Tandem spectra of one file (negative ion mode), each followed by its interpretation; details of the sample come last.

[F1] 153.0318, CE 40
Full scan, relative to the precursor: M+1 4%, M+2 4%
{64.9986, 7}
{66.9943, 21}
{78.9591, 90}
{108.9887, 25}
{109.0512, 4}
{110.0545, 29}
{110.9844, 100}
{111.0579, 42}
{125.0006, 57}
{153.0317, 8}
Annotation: C4H10O4P-; most likely C4H11O4P as [M-H]-. No structure assigned. RT = 3.7 min.
Assigned peaks: 153.0317 precursor | 125.0006 C2H6O4P- loss of C2H4 | 110.9844 CH4O4P- loss of C3H6 | 78.9591 O3P- loss of C4H10O
Chance of each structure for C4H11O4P [M-H]-: Diethyl hydrogen phosphate, CCOP(=O)(O)OCC: 30% | other: 70%

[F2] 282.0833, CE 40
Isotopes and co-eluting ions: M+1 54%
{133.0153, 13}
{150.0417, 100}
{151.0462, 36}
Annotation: Putatively Guanosine (C10H13N5O5, [M-H]-): n1cn(C2OC(CO)C(O)C2O)c2[nH]c(=N)nc(O)c12. RT = 3.8 min.
Assigned peaks: 150.0417 C5H4N5O- (piece *n1cnc2c(O)nc(=N)[nH]c21)

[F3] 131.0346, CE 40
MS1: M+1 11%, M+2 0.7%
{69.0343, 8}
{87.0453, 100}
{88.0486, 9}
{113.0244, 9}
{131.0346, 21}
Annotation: C5H7O4-; most likely C5H8O4 as [M-H]-. No structure assigned. Class: Fatty Acyls. RT = 3.9 min.
Assigned peaks: 131.0346 precursor | 113.0244 C5H5O3- loss of H2O | 87.0453 C4H7O2- loss of CO2 | 69.0343 C4H5O- loss of CH2O3
Chance of each structure for C5H8O4 [M-H]-: Methylsuccinic acid, CC(CC(=O)O)C(=O)O: 33% | Glutaric acid, O=C(O)CCCC(=O)O: 16% | other: 51%

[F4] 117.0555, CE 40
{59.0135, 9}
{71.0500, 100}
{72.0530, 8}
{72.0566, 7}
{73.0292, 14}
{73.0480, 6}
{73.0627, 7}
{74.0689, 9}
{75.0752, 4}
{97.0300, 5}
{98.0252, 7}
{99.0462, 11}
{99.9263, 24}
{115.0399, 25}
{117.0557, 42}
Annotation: The ion is C5H9O3-. RT = 4.0 min.
Assigned peaks: 117.0557 precursor | 73.0292 C3H5O2- loss of C2H4O | 71.0500 C4H7O- loss of CH2O2 | 59.0135 C2H3O2- loss of C3H6O

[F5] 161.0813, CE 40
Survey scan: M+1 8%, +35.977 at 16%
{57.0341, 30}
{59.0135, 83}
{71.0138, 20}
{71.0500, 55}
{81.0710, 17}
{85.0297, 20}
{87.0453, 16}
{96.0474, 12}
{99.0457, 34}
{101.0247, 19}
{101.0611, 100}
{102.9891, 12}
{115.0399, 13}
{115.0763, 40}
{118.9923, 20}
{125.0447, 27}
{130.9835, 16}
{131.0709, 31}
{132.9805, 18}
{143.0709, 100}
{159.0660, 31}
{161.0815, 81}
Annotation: The ion is C7H13O4-. RT = 4.0 min.
Assigned peaks: 161.0815 precursor | 143.0709 C7H11O3- loss of H2O | 131.0709 C6H11O3- loss of CH2O | 115.0763 C6H11O2- loss of CH2O2 | 115.0399 C5H7O3- loss of C2H6O | 101.0611 C5H9O2- loss of C2H4O2 | 101.0247 C4H5O3- loss of C3H8O | 99.0457 C5H7O2- loss of C2H6O2 | 87.0453 C4H7O2- loss of C3H6O2 | 85.0297 C4H5O2- loss of C3H8O2 | 81.0710 C6H9- loss of CH4O4 | 71.0500 C4H7O- loss of C3H6O3 | 71.0138 C3H3O2- loss of C4H10O2 | 59.0135 C2H3O2- | 57.0341 C3H5O-

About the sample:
Organism or sample type: Caenorhabditis elegans
Treatment: heat shock
Fraction: 4-4.5 min
Method: negative mode
Run details: fractionation: fraction 4-4.5 min
Study: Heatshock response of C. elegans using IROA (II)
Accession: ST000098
